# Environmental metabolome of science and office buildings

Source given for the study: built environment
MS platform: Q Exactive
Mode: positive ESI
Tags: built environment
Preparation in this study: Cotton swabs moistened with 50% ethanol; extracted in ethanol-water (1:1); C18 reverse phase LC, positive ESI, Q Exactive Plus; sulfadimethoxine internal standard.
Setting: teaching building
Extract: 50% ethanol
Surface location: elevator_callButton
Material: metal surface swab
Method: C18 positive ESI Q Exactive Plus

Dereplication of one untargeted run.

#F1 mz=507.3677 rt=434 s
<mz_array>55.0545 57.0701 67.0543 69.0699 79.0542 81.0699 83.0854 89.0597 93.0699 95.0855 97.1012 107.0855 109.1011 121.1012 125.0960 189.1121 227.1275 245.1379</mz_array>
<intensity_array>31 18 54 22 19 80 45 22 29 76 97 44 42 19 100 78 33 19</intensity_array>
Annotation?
The ion is C30H51O6+. (p = 0.98)

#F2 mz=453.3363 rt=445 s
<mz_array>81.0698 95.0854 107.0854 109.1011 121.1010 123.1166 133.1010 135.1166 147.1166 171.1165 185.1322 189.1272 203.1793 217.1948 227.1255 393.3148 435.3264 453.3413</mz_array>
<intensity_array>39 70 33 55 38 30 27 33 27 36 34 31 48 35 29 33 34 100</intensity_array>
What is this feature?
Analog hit: Beta-Boswellic acid | CC1CCC2(C)CCC3(C)C(=CCC4C5(C)CCC(O)C(C)(C(=O)O)C5CCC43C)C2C1C | [M+H-H2O]+ | delta +13.9793 | +O -H2. (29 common, 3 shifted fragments) That gives C30H45O3+. The link is tentative.

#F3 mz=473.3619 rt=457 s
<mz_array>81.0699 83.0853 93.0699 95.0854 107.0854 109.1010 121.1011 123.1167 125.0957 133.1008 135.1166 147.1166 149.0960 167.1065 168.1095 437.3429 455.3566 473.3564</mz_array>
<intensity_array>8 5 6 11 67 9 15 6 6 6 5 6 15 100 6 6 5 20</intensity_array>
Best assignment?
Ion C30H49O4+, likely [M+H]+ of C30H48O4; structure open. (p = 0.74).
Ranked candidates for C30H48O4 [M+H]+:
- Maslinic acid, CC1(C)CCC2(C(=O)O)CCC3(C)C(=CCC4C5(C)CC(O)C(O)C(C)(C)C5CCC43C)C2C1, p=8%
- Salaspermic acid, CC1C2(O)CCC3C4(C)CCC5(C)C6CC(C)(C(=O)O)CCC6(C)CCC5(C)C4CCC13CO2, p=7%
- alphitolic acid, C=C(C)C1CCC2(C(=O)O)CCC3(C)C(CCC4C5(C)CC(O)C(O)C(C)(C)C5CCC43C)C12, p=5%
- CC(=O)OC1CCC23CC24CCC2(C)C(C(C)CCC(=O)O)CCC2(C)C4CCC3(C)C1(C)C, p=4%
- other, p=76%

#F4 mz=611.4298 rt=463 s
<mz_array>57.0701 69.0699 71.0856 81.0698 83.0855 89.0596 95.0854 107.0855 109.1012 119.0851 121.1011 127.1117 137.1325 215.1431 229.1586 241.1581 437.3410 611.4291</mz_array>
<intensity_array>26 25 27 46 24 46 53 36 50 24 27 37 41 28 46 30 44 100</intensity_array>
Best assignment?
The ion is C38H59O6+. (p = 0.93)

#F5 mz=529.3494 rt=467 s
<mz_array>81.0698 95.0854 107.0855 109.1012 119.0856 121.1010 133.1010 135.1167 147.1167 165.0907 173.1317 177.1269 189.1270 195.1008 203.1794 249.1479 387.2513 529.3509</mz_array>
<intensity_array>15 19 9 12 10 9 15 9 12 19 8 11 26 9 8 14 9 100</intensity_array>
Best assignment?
The ion is C30H50NaO6+. Another ion of the same compound would help confirm this. (p = 0.95)

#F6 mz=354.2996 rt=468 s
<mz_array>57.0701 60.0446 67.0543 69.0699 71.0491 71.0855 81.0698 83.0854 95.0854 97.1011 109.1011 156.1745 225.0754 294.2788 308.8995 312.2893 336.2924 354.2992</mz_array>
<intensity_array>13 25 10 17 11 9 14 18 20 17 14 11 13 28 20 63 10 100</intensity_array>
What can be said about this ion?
Ion C21H40NO3+, likely [M+H]+ of C21H39NO3; structure open. (p = 0.73)

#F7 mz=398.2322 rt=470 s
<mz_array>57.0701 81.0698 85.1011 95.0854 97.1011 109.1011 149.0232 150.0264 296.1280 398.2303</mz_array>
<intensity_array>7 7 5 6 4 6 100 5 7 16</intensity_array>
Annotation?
The ion is C24H32NO4+. (p = 0.99)

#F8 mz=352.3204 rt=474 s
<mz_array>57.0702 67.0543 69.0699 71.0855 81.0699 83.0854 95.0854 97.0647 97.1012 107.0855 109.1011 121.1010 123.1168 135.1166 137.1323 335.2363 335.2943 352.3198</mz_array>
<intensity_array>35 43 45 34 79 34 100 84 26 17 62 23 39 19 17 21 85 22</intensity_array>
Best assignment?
Level 3: related to FA 18:1 amide, with +C4H6O (+70.0419 Da). (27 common, 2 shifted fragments) So [M+H]+ of C22H41NO2. The link is tentative.

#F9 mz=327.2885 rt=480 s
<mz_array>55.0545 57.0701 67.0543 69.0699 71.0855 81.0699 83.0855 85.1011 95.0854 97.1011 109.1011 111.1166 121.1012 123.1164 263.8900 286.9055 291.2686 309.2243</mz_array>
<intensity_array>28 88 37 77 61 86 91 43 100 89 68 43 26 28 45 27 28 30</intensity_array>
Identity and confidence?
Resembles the [M+H-H2O]+ spectrum of 9,10-Dihydroxystearic acid (CCCCCCCCC(O)C(O)CCCCCCCC(=O)O, m/z 299.2581); the precursor differs by +C2H4. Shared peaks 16, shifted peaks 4. That gives C20H39O3+. Reads as C2H4 more (chain two carbons longer, or two methyls). The link is tentative.

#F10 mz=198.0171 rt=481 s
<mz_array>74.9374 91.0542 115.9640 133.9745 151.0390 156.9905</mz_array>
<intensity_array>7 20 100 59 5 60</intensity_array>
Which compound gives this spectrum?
No annotation.

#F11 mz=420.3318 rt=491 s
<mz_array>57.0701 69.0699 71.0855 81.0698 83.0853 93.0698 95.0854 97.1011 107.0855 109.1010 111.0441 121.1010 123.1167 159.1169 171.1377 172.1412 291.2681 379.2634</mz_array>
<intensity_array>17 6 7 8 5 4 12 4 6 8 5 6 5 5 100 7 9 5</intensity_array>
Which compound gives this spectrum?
Ion C22H46NO6+, likely [M+NH4]+ of C22H42O6; structure open. (p = 0.96)

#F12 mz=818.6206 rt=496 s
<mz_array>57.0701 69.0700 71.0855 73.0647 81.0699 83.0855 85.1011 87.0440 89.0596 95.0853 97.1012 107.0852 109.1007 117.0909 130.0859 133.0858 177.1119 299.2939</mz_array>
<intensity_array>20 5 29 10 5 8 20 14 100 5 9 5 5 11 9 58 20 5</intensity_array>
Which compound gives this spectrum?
Ion C41H88NO14+, likely [M+NH4]+ of C41H84O14; structure open. Likely class: Organooxygen compounds. (p = 0.90).
Ranked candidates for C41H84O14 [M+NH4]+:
- CCCCCCCCCCCCCCCOCCOCCOCCOCCOCCOCCOCCOCCOCCOCCOCCOCCOCCO, p=51%
- other, p=49%
